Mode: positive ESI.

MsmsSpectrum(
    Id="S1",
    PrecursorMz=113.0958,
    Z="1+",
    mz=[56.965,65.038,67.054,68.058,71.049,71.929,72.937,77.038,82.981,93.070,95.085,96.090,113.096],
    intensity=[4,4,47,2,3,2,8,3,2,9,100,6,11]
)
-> Ion C7H13O+, likely [M+H]+ of C7H12O; structure open. Estimated probability 0.97. RT 540 s.
Fragment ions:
m/z 65.038 C5H5+ loss of C2H8O
m/z 67.054 C5H7+ loss of C2H6O
m/z 95.085 C7H11+ loss of H2O
m/z 113.096 C7H13O+ precursor

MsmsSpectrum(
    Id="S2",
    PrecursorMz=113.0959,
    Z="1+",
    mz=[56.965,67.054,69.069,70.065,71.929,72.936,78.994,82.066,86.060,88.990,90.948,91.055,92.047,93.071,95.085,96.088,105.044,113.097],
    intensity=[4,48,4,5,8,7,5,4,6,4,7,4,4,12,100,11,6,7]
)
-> Ion C7H13O+, likely [M+H]+ of C7H12O; structure open. Estimated probability 0.95. RT 537 s.
Fragment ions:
m/z 67.054 C5H7+ loss of C2H6O
m/z 69.069 C5H9+ loss of C2H4O
m/z 95.085 C7H11+ loss of H2O
m/z 113.097 C7H13O+ precursor

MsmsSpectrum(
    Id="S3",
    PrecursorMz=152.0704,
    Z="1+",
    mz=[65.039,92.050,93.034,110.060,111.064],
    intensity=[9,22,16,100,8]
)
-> Best structure, with high confidence: Acetaminophen, CC(=O)Nc1ccc(O)cc1 (C8H9NO2, [M+H]+). Estimated probability 0.91. RT 478 s.
Structure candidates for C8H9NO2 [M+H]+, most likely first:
91% Acetaminophen, CC(=O)Nc1ccc(O)cc1
9% not listed
Fragment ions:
m/z 65.039 C5H5+ loss of C3H5NO2
m/z 92.050 C6H6N+ loss of C2H4O2
m/z 93.034 C6H5O+ loss of C2H5NO
m/z 110.060 C6H8NO+ loss of C2H2O

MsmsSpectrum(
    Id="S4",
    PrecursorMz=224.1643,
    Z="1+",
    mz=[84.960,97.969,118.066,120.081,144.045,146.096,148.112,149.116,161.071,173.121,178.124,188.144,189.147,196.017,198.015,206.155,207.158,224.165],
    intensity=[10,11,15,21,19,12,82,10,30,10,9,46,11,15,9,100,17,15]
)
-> Ion C13H22NO2+, likely [M+H]+ of C13H21NO2; structure open. Estimated probability 0.91. RT 501 s.
Structure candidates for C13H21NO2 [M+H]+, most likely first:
33% 1-[N-(2-hydroxypropyl)-4-methylanilino]propan-2-ol, Cc1ccc(N(CC(C)O)CC(C)O)cc1
15% 1-[N-(2-hydroxypropyl)-3-methylanilino]propan-2-ol, Cc1cccc(N(CC(C)O)CC(C)O)c1
6% 1-[N-(2-hydroxypropyl)-2-methylanilino]propan-2-ol, Cc1ccccc1N(CC(C)O)CC(C)O
46% not listed
Fragment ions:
m/z 118.066 C8H8N+
m/z 120.081 C8H10N+
m/z 146.096 C10H12N+ loss of C3H10O2
m/z 148.112 C10H14N+ loss of C3H8O2
m/z 173.121 C12H15N+•
m/z 178.124 C11H16NO+ loss of C2H6O
m/z 188.144 C13H18N+ loss of 2 H2O
m/z 206.155 C13H20NO+ loss of H2O
m/z 224.165 C13H22NO2+ precursor

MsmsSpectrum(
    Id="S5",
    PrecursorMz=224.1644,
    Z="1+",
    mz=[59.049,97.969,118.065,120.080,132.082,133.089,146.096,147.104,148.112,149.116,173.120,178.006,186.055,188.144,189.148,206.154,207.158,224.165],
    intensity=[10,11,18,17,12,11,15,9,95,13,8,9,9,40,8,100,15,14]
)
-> Ion C13H22NO2+, likely [M+H]+ of C13H21NO2; structure open. Estimated probability 0.96. RT 515 s.
Structure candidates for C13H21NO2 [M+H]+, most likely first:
34% 1-[N-(2-hydroxypropyl)-4-methylanilino]propan-2-ol, Cc1ccc(N(CC(C)O)CC(C)O)cc1
15% 1-[N-(2-hydroxypropyl)-3-methylanilino]propan-2-ol, Cc1cccc(N(CC(C)O)CC(C)O)c1
6% 1-[N-(2-hydroxypropyl)-2-methylanilino]propan-2-ol, Cc1ccccc1N(CC(C)O)CC(C)O
45% not listed
Fragment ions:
m/z 59.049 C3H7O+
m/z 118.065 C8H8N+
m/z 120.080 C8H10N+
m/z 146.096 C10H12N+ loss of C3H10O2
m/z 148.112 C10H14N+ loss of C3H8O2
m/z 188.144 C13H18N+ loss of 2 H2O
m/z 206.154 C13H20NO+ loss of H2O
m/z 224.165 C13H22NO2+ precursor

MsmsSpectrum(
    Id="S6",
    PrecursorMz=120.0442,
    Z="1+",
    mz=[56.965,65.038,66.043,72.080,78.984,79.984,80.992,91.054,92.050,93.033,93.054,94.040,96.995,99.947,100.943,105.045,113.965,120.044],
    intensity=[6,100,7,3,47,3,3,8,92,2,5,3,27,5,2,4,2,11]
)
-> Composition C7H6NO+; not identified further. Estimated probability 0.90. RT 503 s.
Fragment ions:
m/z 65.038 C5H5+ loss of C2HNO
m/z 92.050 C6H6N+ loss of CO
m/z 120.044 C7H6NO+ precursor

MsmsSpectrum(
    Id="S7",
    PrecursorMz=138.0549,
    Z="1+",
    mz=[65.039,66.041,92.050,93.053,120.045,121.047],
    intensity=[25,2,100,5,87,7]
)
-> Composition C7H8NO2+; not identified further. Estimated probability 1.00. RT 534 s.
Fragment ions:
m/z 65.039 C5H5+ loss of C2H3NO2
m/z 92.050 C6H6N+ loss of CH2O2
m/z 120.045 C7H6NO+ loss of H2O

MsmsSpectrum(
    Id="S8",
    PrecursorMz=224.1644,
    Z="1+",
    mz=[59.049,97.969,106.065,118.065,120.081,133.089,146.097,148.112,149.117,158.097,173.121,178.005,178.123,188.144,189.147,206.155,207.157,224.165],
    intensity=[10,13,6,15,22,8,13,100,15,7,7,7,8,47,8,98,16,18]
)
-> Ion C13H22NO2+, likely [M+H]+ of C13H21NO2; structure open. Estimated probability 0.97. RT 513 s.
Structure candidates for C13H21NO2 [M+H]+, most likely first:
34% 1-[N-(2-hydroxypropyl)-4-methylanilino]propan-2-ol, Cc1ccc(N(CC(C)O)CC(C)O)cc1
15% 1-[N-(2-hydroxypropyl)-3-methylanilino]propan-2-ol, Cc1cccc(N(CC(C)O)CC(C)O)c1
6% 1-[N-(2-hydroxypropyl)-2-methylanilino]propan-2-ol, Cc1ccccc1N(CC(C)O)CC(C)O
45% not listed
Fragment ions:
m/z 59.049 C3H7O+
m/z 106.065 C7H8N+
m/z 118.065 C8H8N+
m/z 120.081 C8H10N+
m/z 146.097 C10H12N+ loss of C3H10O2
m/z 148.112 C10H14N+ loss of C3H8O2
m/z 158.097 C11H12N+ loss of C2H10O2
m/z 178.123 C11H16NO+ loss of C2H6O
m/z 188.144 C13H18N+ loss of 2 H2O
m/z 206.155 C13H20NO+ loss of H2O
m/z 224.165 C13H22NO2+ precursor

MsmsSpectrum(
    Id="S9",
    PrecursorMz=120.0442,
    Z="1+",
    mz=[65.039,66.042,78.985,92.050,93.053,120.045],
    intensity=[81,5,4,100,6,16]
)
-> Composition C7H6NO+; not identified further. Estimated probability 1.00. RT 537 s.
Fragment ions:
m/z 65.039 C5H5+ loss of C2HNO
m/z 92.050 C6H6N+ loss of CO
m/z 120.045 C7H6NO+ precursor

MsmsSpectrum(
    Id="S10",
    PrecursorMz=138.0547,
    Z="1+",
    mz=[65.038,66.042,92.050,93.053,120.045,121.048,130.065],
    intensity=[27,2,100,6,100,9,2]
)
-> Composition C7H8NO2+; not identified further. Estimated probability 1.00. RT 535 s.
Fragment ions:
m/z 65.038 C5H5+ loss of C2H3NO2
m/z 92.050 C6H6N+ loss of CH2O2
m/z 120.045 C7H6NO+ loss of H2O

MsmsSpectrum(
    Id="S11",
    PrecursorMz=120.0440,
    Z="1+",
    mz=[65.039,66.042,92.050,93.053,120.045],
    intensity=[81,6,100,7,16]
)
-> Composition C7H6NO+; not identified further. Estimated probability 1.00. RT 540 s.
Fragment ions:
m/z 65.039 C5H5+ loss of C2HNO
m/z 92.050 C6H6N+ loss of CO
m/z 120.045 C7H6NO+ precursor

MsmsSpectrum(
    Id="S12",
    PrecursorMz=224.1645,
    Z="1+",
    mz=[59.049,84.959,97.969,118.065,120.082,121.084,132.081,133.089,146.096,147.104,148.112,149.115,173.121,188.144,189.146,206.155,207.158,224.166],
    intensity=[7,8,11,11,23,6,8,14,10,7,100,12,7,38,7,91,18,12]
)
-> Ion C13H22NO2+, likely [M+H]+ of C13H21NO2; structure open. Class: Benzene and substituted derivatives. Estimated probability 0.96. RT 512 s.
Structure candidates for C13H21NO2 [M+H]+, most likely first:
34% 1-[N-(2-hydroxypropyl)-4-methylanilino]propan-2-ol, Cc1ccc(N(CC(C)O)CC(C)O)cc1
15% 1-[N-(2-hydroxypropyl)-3-methylanilino]propan-2-ol, Cc1cccc(N(CC(C)O)CC(C)O)c1
6% 1-[N-(2-hydroxypropyl)-2-methylanilino]propan-2-ol, Cc1ccccc1N(CC(C)O)CC(C)O
45% not listed
Fragment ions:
m/z 59.049 C3H7O+
m/z 118.065 C8H8N+
m/z 120.082 C8H10N+
m/z 133.089 C9H11N+•
m/z 146.096 C10H12N+ loss of C3H10O2
m/z 148.112 C10H14N+ loss of C3H8O2
m/z 188.144 C13H18N+ loss of 2 H2O
m/z 206.155 C13H20NO+ loss of H2O
m/z 224.166 C13H22NO2+ precursor

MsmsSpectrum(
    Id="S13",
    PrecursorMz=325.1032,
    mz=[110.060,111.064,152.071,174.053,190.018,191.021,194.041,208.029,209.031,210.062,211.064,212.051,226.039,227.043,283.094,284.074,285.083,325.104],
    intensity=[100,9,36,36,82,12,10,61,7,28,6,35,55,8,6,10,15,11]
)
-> No confident match or formula. RT 490 s.

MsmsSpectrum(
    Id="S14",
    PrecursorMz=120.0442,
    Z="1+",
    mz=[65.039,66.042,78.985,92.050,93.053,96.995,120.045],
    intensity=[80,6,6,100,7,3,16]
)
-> Composition C7H6NO+; not identified further. Estimated probability 1.00. RT 536 s.
Fragment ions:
m/z 65.039 C5H5+ loss of C2HNO
m/z 92.050 C6H6N+ loss of CO
m/z 120.045 C7H6NO+ precursor

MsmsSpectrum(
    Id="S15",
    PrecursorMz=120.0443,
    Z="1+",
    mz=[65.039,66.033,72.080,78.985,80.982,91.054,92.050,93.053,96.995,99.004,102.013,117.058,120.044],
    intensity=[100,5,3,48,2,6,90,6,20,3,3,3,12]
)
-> Composition C7H6NO+; not identified further. Estimated probability 0.90. RT 505 s.
Fragment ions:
m/z 65.039 C5H5+ loss of C2HNO
m/z 66.033 C4H4N+ loss of C3H2O
m/z 92.050 C6H6N+ loss of CO
m/z 120.044 C7H6NO+ precursor

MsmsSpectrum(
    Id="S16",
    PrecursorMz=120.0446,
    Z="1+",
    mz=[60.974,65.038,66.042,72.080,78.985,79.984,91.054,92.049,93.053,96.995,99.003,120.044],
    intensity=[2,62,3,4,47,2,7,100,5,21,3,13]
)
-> Composition C7H6NO+; not identified further. Estimated probability 0.90. RT 524 s.
Fragment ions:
m/z 65.038 C5H5+ loss of C2HNO
m/z 92.049 C6H6N+ loss of CO
m/z 120.044 C7H6NO+ precursor

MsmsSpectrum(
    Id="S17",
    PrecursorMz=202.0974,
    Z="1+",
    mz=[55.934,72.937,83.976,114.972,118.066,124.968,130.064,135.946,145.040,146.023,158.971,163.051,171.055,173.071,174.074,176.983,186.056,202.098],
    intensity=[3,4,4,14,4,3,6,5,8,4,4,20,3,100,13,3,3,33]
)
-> Composition C11H12N3O+; not identified further. Estimated probability 0.97. RT 520 s.
Fragment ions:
m/z 118.066 C8H8N+ loss of C3H4N2O
m/z 145.040 C8H5N2O+ loss of C3H7N
m/z 173.071 C10H9N2O+ loss of CH3N
m/z 202.098 C11H12N3O+ precursor

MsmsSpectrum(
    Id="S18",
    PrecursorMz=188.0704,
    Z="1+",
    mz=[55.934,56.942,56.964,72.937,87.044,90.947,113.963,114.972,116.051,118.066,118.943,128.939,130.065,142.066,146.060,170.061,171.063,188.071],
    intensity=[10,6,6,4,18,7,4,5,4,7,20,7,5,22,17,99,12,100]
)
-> Composition C11H10NO2+; not identified further. Estimated probability 1.00. RT 531 s.
Fragment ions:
m/z 118.066 C8H8N+ loss of C3H2O2
m/z 130.065 C9H8N+ loss of C2H2O2
m/z 142.066 C10H8N+ loss of CH2O2
m/z 146.060 C9H8NO+ loss of C2H2O
m/z 170.061 C11H8NO+ loss of H2O
m/z 188.071 C11H10NO2+ precursor

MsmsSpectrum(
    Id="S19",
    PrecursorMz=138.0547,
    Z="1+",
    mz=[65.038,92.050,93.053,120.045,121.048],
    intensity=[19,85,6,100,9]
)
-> Composition C7H8NO2+; not identified further. Estimated probability 1.00. RT 536 s.
Fragment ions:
m/z 65.038 C5H5+ loss of C2H3NO2
m/z 92.050 C6H6N+ loss of CH2O2
m/z 120.045 C7H6NO+ loss of H2O

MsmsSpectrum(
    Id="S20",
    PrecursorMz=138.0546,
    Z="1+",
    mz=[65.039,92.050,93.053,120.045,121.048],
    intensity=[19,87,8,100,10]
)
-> Composition C7H8NO2+; not identified further. Estimated probability 1.00. RT 538 s.
Fragment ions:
m/z 65.039 C5H5+ loss of C2H3NO2
m/z 92.050 C6H6N+ loss of CH2O2
m/z 120.045 C7H6NO+ loss of H2O

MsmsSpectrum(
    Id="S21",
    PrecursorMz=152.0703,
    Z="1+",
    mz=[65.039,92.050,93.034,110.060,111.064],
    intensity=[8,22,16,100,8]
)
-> Best structure, with high confidence: Acetaminophen, CC(=O)Nc1ccc(O)cc1 (C8H9NO2, [M+H]+). Estimated probability 0.91. RT 480 s.
Structure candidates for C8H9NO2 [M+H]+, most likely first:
91% Acetaminophen, CC(=O)Nc1ccc(O)cc1
9% not listed
Fragment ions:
m/z 65.039 C5H5+ loss of C3H5NO2
m/z 92.050 C6H6N+ loss of C2H4O2
m/z 93.034 C6H5O+ loss of C2H5NO
m/z 110.060 C6H8NO+ loss of C2H2O

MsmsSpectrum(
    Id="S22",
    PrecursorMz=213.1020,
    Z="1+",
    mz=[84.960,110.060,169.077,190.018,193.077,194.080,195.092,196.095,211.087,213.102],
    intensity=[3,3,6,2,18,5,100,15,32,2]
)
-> Ion C13H13N2O+, likely [M+H]+ of C13H12N2O; structure open. Estimated probability 0.96. RT 486 s.
Structure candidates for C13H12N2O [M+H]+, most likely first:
32% Cordysinin C, CC(O)c1nccc2c1[nH]c1ccccc12
68% not listed
Fragment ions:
m/z 169.077 C11H9N2+ loss of C2H4O
m/z 195.092 C13H11N2+ loss of H2O
m/z 213.102 C13H13N2O+ precursor

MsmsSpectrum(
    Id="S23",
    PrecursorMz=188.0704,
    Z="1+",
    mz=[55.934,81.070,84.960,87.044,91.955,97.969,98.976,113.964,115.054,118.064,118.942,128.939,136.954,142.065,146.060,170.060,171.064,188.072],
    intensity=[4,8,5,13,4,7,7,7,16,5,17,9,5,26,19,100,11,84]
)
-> Composition C11H10NO2+; not identified further. Estimated probability 1.00. RT 533 s.
Fragment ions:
m/z 115.054 C9H7+ loss of C2H3NO2
m/z 142.065 C10H8N+ loss of CH2O2
m/z 146.060 C9H8NO+ loss of C2H2O
m/z 170.060 C11H8NO+ loss of H2O
m/z 188.072 C11H10NO2+ precursor

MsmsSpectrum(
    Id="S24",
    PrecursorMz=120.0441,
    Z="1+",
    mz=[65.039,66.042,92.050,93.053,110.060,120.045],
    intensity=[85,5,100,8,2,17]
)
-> Composition C7H6NO+; not identified further. Estimated probability 1.00. RT 538 s.
Fragment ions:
m/z 65.039 C5H5+ loss of C2HNO
m/z 92.050 C6H6N+ loss of CO
m/z 120.045 C7H6NO+ precursor

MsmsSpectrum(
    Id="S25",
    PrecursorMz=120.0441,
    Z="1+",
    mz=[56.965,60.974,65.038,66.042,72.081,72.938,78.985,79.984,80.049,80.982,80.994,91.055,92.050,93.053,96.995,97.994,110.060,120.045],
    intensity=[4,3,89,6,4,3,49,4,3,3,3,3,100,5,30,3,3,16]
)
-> Composition C7H6NO+; not identified further. Estimated probability 1.00. RT 526 s.
Fragment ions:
m/z 65.038 C5H5+ loss of C2HNO
m/z 92.050 C6H6N+ loss of CO
m/z 120.045 C7H6NO+ precursor

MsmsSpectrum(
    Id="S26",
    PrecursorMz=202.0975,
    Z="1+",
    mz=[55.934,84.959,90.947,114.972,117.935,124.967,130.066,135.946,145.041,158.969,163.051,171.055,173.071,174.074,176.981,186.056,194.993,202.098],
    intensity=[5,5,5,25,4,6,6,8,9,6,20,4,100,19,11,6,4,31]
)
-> Composition C11H12N3O+; not identified further. Estimated probability 0.97. RT 519 s.
Fragment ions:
m/z 130.066 C9H8N+ loss of C2H4N2O
m/z 145.041 C8H5N2O+ loss of C3H7N
m/z 171.055 C10H7N2O+ loss of CH5N
m/z 173.071 C10H9N2O+ loss of CH3N
m/z 202.098 C11H12N3O+ precursor

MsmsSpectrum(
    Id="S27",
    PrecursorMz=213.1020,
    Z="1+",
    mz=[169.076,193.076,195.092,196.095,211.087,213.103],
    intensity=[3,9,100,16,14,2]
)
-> Ion C13H13N2O+, likely [M+H]+ of C13H12N2O; structure open. Estimated probability 0.96. RT 482 s.
Structure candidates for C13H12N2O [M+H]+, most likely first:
32% Cordysinin C, CC(O)c1nccc2c1[nH]c1ccccc12
68% not listed
Fragment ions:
m/z 195.092 C13H11N2+ loss of H2O
m/z 213.103 C13H13N2O+ precursor

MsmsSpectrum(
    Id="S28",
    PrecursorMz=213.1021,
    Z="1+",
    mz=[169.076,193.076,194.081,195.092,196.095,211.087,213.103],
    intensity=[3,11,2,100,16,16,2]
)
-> Ion C13H13N2O+, likely [M+H]+ of C13H12N2O; structure open. Estimated probability 0.96. RT 481 s.
Structure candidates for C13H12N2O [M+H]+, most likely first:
32% Cordysinin C, CC(O)c1nccc2c1[nH]c1ccccc12
68% not listed
Fragment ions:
m/z 195.092 C13H11N2+ loss of H2O
m/z 213.103 C13H13N2O+ precursor

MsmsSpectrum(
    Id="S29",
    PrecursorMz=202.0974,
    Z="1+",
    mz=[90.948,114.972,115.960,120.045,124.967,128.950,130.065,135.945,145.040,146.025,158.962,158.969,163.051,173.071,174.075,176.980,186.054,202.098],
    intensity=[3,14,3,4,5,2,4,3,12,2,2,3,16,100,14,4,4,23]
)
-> Composition C11H12N3O+; not identified further. Estimated probability 0.97. RT 523 s.
Fragment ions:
m/z 120.045 C7H6NO+ loss of C4H6N2
m/z 130.065 C9H8N+ loss of C2H4N2O
m/z 145.040 C8H5N2O+ loss of C3H7N
m/z 173.071 C10H9N2O+ loss of CH3N
m/z 202.098 C11H12N3O+ precursor

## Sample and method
Species: Pseudomonas aurantiaca
MS platform: maXis
Study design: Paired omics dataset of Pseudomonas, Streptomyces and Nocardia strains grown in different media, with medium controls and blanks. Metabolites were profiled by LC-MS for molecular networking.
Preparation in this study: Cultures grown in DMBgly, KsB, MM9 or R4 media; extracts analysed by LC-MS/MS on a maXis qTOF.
Run details: strain: PB-St2
Title: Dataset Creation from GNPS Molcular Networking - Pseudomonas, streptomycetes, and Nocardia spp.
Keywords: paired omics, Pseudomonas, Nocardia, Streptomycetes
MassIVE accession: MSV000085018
